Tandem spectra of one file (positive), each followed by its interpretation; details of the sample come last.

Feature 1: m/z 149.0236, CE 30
strong (>30%): 149.0235 [C8H5O3+ (precursor)]
medium (5-30%): 121.0285 [C7H5O2+] 121.0396
weak (<5%): 93.0338 [C6H5O+] 111.0439
Annotation: The ion is C8H5O3+. Observed at 11.6 min.

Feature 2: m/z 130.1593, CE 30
strong (>30%): 130.1592 [C8H20N+ (precursor)] 88.1122 [C5H14N+]
medium (5-30%): 74.0968 [C4H12N+]
weak (<5%): 93.8843
Annotation: The ion is C8H20N+. Observed at 11.6 min.

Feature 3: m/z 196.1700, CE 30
strong (>30%): 196.1698 [C12H22NO+ (precursor)]
weak (<5%): 84.0447 [C4H6NO+] 81.0699 [C6H9+] 95.0857 [C7H11+] 178.1591 [C12H20N+]
Annotation: The ion is C12H22NO+. Observed at 11.6 min.

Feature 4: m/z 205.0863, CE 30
strong (>30%): 149.0235 [C8H5O3+]
Annotation: The ion is C12H13O3+. Observed at 11.6 min.

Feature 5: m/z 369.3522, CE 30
strong (>30%): 369.3520 [C27H45+ (precursor)] 81.0700 [C6H9+]
medium (5-30%): 95.0857 [C7H11+] 109.1014 [C8H13+] 161.1327 [C12H17+] 149.1327 [C11H17+] 135.1170 [C10H15+] 189.1641 [C14H21+] 147.1169 [C11H15+] 175.1483 [C13H19+] 215.1800 [C16H23+] 243.2114 [C18H27+] 107.0857 [C8H11+] 123.1171 [C9H15+]
Annotation: The ion is C27H45+. Observed at 11.6 min.

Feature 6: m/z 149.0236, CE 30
strong (>30%): 149.0235 [C8H5O3+ (precursor)]
medium (5-30%): 121.0285 [C7H5O2+] 121.0395
weak (<5%): 93.0337 [C6H5O+] 111.0447 87.8724
Annotation: The ion is C8H5O3+. Observed at 11.6 min.

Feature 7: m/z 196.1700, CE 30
strong (>30%): 196.1699 [C12H22NO+ (precursor)]
weak (<5%): 84.0445 [C4H6NO+] 81.0700 [C6H9+] 95.0858 [C7H11+]
Annotation: The ion is C12H22NO+. Observed at 11.6 min.

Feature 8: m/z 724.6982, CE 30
strong (>30%): 369.3517 [C27H45+]
medium (5-30%): 147.1170 [C11H15+] 161.1326 [C12H17+] 135.1169 [C10H15+] 109.1013 [C8H13+] 95.0856 [C7H11+] 175.1483 [C13H19+] 149.1327 [C11H17+] 81.0700 [C6H9+] 243.2109 [C18H27+] 215.1797 [C16H23+] 123.1169 [C9H15+] 121.1013 [C9H13+]
weak (<5%): 203.1797 [C15H23+]
Annotation: Level 3: CE 22:1 | C49H86O2 | [M+NH4]+. Observed at 11.6 min.

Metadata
Organism: Arabidopsis thaliana
Mass spectrometer: Thermo Q Exactive HF hybrid Orbitrap
Method: lipidomics, CSH C18, positive mode
Material: plant tissue
Study: Arabidopsis Nit1 knockout metabolomics
Accession: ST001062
